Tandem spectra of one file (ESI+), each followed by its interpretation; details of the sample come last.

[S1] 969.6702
57.070 , 187 <C4H9+>; 67.055 , 276 <C5H7+>; 71.086 , 200 <C5H11+>; 79.054 , 289 <C6H7+>; 81.070 , 249 <C6H9+>; 85.101 , 81 <C6H13+>; 87.044 , 569 <C4H7O2+>; 89.060 , 1000 <C4H9O2+>; 91.054 , 281 <C7H7+>; 93.070 , 254 <C7H9+>; 95.086 , 343 <C7H11+>; 105.070 , 187 <C8H9+>; 107.086 , 177 <C8H11+>; 109.101 , 76 <C8H13+>; 117.070 , 182 <C9H9+>; 119.086 , 181 <C9H11+>; 121.101 , 197 <C9H13+>; 131.086 , 235 <C10H11+>; 133.086 , 516; 133.101 , 182; 143.086 , 151 <C11H11+>; 145.102 , 189 <C11H13+>; 157.101 , 141 <C12H13+>; 159.117 , 134 <C12H15+>; 169.101 , 77 <C13H13+>; 171.116 , 82 <C13H15+>; 177.113 , 177 <C8H17O4+>; 447.346 , 126
Interpretation: C48H98NaO17+; most likely C48H98O17 as [M+Na]+. No structure assigned. Another ion of the same compound would help confirm this. Observed at 8.1 min.

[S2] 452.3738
86.097 , 85 <C5H12N+>; 100.112 , 27; 118.050 , 75 <C4H8NO3+>; 128.107 , 519 <C7H14NO+>; 146.118 , 123 <C7H16NO2+>; 174.113 , 1000 <C8H16NO3+>; 175.116 , 35; 452.372 , 30 <precursor>
Interpretation: Precursor ion composition C27H50NO4+; no structure assigned. Observed at 6.9 min.

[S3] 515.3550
55.055 , 10 <C4H7+>; 57.070 , 25 <C4H9+>; 67.055 , 13 <C5H7+>; 69.070 , 16 <C5H9+>; 71.086 , 19 <C5H11+>; 73.029 , 20 <C3H5O2+>; 73.065 , 12 <C4H9O+>; 81.070 , 33 <C6H9+>; 83.086 , 11 <C6H11+>; 85.101 , 11 <C6H13+>; 87.044 , 14 <C4H7O2+>; 89.060 , 86 <C4H9O2+>; 95.086 , 29 <C7H11+>; 97.101 , 12 <C7H13+>; 109.101 , 23 <C8H13+>; 121.101 , 15 <C9H13+>; 123.117 , 13 <C9H15+>; 133.086 , 45; 135.117 , 18 <C10H15+>; 149.132 , 13 <C11H17+>; 177.112 , 14 <C8H17O4+>; 259.241 , 11 <C19H31+>; 301.288 , 11; 319.299 , 14; 457.350 , 100; 458.352 , 13; 473.299 , 15; 515.356 , 1000 <precursor>
Interpretation: C26H52NaO8+; most likely C26H52O8 as [M+Na]+. No structure assigned. Observed at 7.7 min.

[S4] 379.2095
57.070 , 181 <C4H9+>; 67.055 , 42 <C5H7+>; 69.070 , 44 <C5H9+>; 71.086 , 167 <C5H11+>; 79.054 , 56 <C6H7+>; 81.070 , 93 <C6H9+>; 83.010 , 73 <C2H4NaO2+>; 83.086 , 64 <C6H11+>; 85.101 , 158 <C6H13+>; 89.060 , 622 <C4H9O2+>; 93.070 , 149 <C7H9+>; 95.085 , 86 <C7H11+>; 107.086 , 175 <C8H11+>; 109.101 , 57 <C8H13+>; 121.101 , 220 <C9H13+>; 133.086 , 263; 135.117 , 156 <C10H15+>; 149.133 , 41 <C11H17+>; 177.164 , 777 <C13H21+>; 178.167 , 60; 213.185 , 317 <C13H25O2+>; 239.149 , 40 <C10H23O6+>; 259.167 , 542 <C15H24NaO2+>; 260.170 , 43; 319.188 , 1000 <C17H28NaO4+>; 319.223 , 95; 320.191 , 118; 379.208 , 465 <precursor>
Interpretation: C19H32NaO6+; most likely C19H32O6 as [M+Na]+. No structure assigned. Observed at 6.3 min.

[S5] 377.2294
55.055 , 102 <C4H7+>; 67.055 , 185 <C5H7+>; 69.070 , 79 <C5H9+>; 81.070 , 504 <C6H9+>; 82.073 , 62; 83.086 , 324 <C6H11+>; 95.086 , 704 <C7H11+>; 96.089 , 99; 97.065 , 68 <C6H9O+>; 97.101 , 465 <C7H13+>; 98.068 , 63; 98.104 , 51; 109.065 , 73 <C7H9O+>; 109.101 , 1000 <C8H13+>; 110.068 , 48; 110.104 , 167; 123.117 , 961 <C9H15+>; 124.120 , 148; 137.132 , 129 <C10H17+>; 179.179 , 710 <C13H23+>; 180.183 , 208; 227.200 , 79 <C14H27O2+>; 239.200 , 40; 257.188 , 52 <C16H26NaO+>; 317.208 , 459 <C18H30NaO3+>; 318.211 , 40; 337.205 , 97; 377.229 , 877 <precursor>
Interpretation: C20H34NaO5+; most likely C20H34O5 as [M+Na]+. No structure assigned. Observed at 6.4 min.

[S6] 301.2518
57.070 , 115 <C4H9+>; 67.055 , 731 <C5H7+>; 69.070 , 146 <C5H9+>; 79.054 , 113 <C6H7+>; 81.034 , 392 <C5H5O+>; 81.070 , 1000 <C6H9+>; 83.086 , 124 <C6H11+>; 89.060 , 273; 91.054 , 97 <C7H7+>; 93.070 , 154 <C7H9+>; 95.049 , 109 <C6H7O+>; 95.086 , 980 <C7H11+>; 105.070 , 104 <C8H9+>; 107.085 , 127 <C8H11+>; 109.101 , 436 <C8H13+>; 119.086 , 163 <C9H11+>; 121.101 , 236 <C9H13+>; 123.117 , 270 <C9H15+>; 131.085 , 157 <C10H11+>; 133.086 , 112; 133.101 , 138; 135.117 , 121 <C10H15+>; 137.133 , 205 <C10H17+>; 145.101 , 144 <C11H13+>; 147.117 , 100 <C11H15+>; 171.117 , 100 <C13H15+>; 283.242 , 101 <C21H31+>; 301.252 , 419 <precursor>
Interpretation: Ion formula C21H33O+; adduct and structure open. Observed at 5.8 min.

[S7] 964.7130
57.070 , 226 <C4H9+>; 67.055 , 80 <C5H7+>; 69.070 , 56 <C5H9+>; 71.086 , 277 <C5H11+>; 73.029 , 52 <C3H5O2+>; 73.065 , 104 <C4H9O+>; 79.055 , 60 <C6H7+>; 81.070 , 66 <C6H9+>; 83.086 , 63 <C6H11+>; 85.101 , 151 <C6H13+>; 87.044 , 261 <C4H7O2+>; 89.060 , 1000 <C4H9O2+>; 91.054 , 94 <C7H7+>; 93.070 , 72 <C7H9+>; 95.085 , 64 <C7H11+>; 97.101 , 62 <C7H13+>; 105.070 , 46 <C8H9+>; 107.086 , 54 <C8H11+>; 117.091 , 106 <C6H13O2+>; 119.086 , 48 <C9H11+>; 121.101 , 53 <C9H13+>; 131.070 , 51 <C6H11O3+>; 131.086 , 52 <C10H11+>; 133.086 , 464; 145.101 , 56 <C11H13+>; 161.133 , 42 <C12H17+>; 177.112 , 147 <C8H17O4+>; 447.348 , 77 <C28H47O4+>
Interpretation: C48H102NO17+; most likely C48H98O17 as [M+NH4]+. No structure assigned. Observed at 8.1 min.
Possible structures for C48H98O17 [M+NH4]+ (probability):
- CCCCCCCCCCCCCCCCOCCOCCOCCOCCOCCOCCOCCOCCOCCOCCOCCOCCOCCOCCOCCOCCO, p=30%
- not listed, p=70%

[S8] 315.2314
57.070 , 107; 67.055 , 87 <C5H7+>; 69.070 , 98 <C5H9+>; 71.086 , 66; 81.070 , 190 <C6H9+>; 84.960 , 144; 85.065 , 73 <C5H9O+>; 93.070 , 79 <C7H9+>; 95.086 , 185 <C7H11+>; 97.065 , 1000 <C6H9O+>; 97.101 , 60; 105.034 , 84; 107.085 , 95 <C8H11+>; 109.065 , 665 <C7H9O+>; 109.101 , 103; 119.085 , 60 <C9H11+>; 121.101 , 155 <C9H13+>; 123.080 , 80 <C8H11O+>; 123.117 , 86; 133.101 , 56; 135.117 , 77 <C10H15+>; 145.101 , 74 <C11H13+>; 149.060 , 493; 159.117 , 58 <C12H15+>; 256.264 , 92; 279.235 , 84; 297.220 , 123; 315.231 , 707 <precursor>
Interpretation: Level 3: C21H30O2 | [M+H]+ | progesterone or isomer | CC(=O)C1CCC2C3CCC4=CC(=O)CCC4(C)C3CCC12C Alternative with the same formula: CC(=O)C1CCC2C3CC=C4CC(=O)CCC4(C)C3CCC12C. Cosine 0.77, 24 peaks. Observed at 5.9 min.

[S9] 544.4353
59.050 , 22; 70.065 , 121 <C4H8N+>; 116.071 , 611 <C5H10NO2+>; 165.091 , 1000 <C10H13O2+>; 166.094 , 50; 205.122 , 22; 447.347 , 20
Interpretation: Ion formula C34H58NO4+; adduct and structure open. Observed at 9.1 min.

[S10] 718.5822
59.050 , 218 <C3H7O+>; 60.045 , 191 <C2H6NO+>; 63.971 , 34; 67.055 , 58 <C5H7+>; 69.070 , 83 <C5H9+>; 71.085 , 32; 81.070 , 186 <C6H9+>; 83.086 , 76 <C6H11+>; 95.086 , 189 <C7H11+>; 97.102 , 52 <C7H13+>; 109.101 , 58 <C8H13+>; 123.117 , 41 <C9H15+>; 127.012 , 42; 254.284 , 59 <C17H36N+>; 266.283 , 381 <C18H36N+>; 272.259 , 196 <C16H34NO2+>; 283.263 , 247 <C18H35O2+>; 284.266 , 242; 284.295 , 420 <C18H38NO+>; 311.295 , 256 <C20H39O2+>; 312.297 , 210; 520.513 , 63; 538.520 , 1000 <C34H68NO3+>; 539.522 , 88; 556.532 , 194 <C34H70NO4+>
Interpretation: C40H80NO9+; most likely C40H79NO9 as [M+H]+. No structure assigned. Observed at 9.5 min.

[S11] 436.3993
57.070 , 243 <C4H9+>; 71.086 , 224 <C5H11+>; 73.065 , 33; 83.086 , 34; 85.101 , 170 <C6H13+>; 89.060 , 1000; 90.063 , 31; 97.101 , 50 <C7H13+>; 98.984 , 557; 107.070 , 48 <C4H11O3+>; 133.086 , 353; 151.097 , 42 <C6H15O4+>; 177.112 , 77; 195.123 , 250 <C8H19O5+>; 419.373 , 212 <C24H51O5+>
Interpretation: C24H54NO5+; most likely C24H50O5 as [M+NH4]+. No structure assigned. Observed at 8.5 min.
Possible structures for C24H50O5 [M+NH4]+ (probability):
- 2-[2-[2-(2-hexadecoxyethoxy)ethoxy]ethoxy]ethanol, CCCCCCCCCCCCCCCCOCCOCCOCCOCCO, p=46%
- not listed, p=54%

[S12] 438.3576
72.081 , 68 <C4H10N+>; 86.096 , 75 <C5H12N+>; 114.091 , 540 <C6H12NO+>; 132.102 , 142 <C6H14NO2+>; 160.097 , 1000 <C7H14NO3+>; 161.100 , 28; 438.357 , 35 <precursor>
Interpretation: C26H48NO4+; most likely C26H47NO4 as [M+H]+. No structure assigned. Likely class: Carboxylic acids and derivatives. Observed at 6.8 min.

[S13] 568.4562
57.070 , 39; 62.061 , 60 <C2H8NO+>; 67.055 , 36; 81.070 , 191 <C6H9+>; 84.081 , 87 <C5H10N+>; 95.085 , 38; 102.091 , 366 <C5H12NO+>; 123.117 , 428 <C9H15+>; 311.294 , 612 <C20H39O2+>; 312.297 , 80; 368.353 , 1000 <C23H46NO2+>; 369.355 , 109; 394.368 , 48 <C25H48NO2+>; 568.459 , 271 <precursor>
Interpretation: Ion formula C33H62NO6+; adduct and structure open. Observed at 8.6 min.

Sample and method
Organism or sample type: Homo sapiens
MS platform: Q Exactive
Study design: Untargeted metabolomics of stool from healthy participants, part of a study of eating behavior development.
Extract: ethanol-water (9:1)
Method: C18 RP-UHPLC, Q Exactive, positive mode
Clinical group: healthy
Material: stool
Project: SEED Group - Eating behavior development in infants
Keywords: Metabolomics
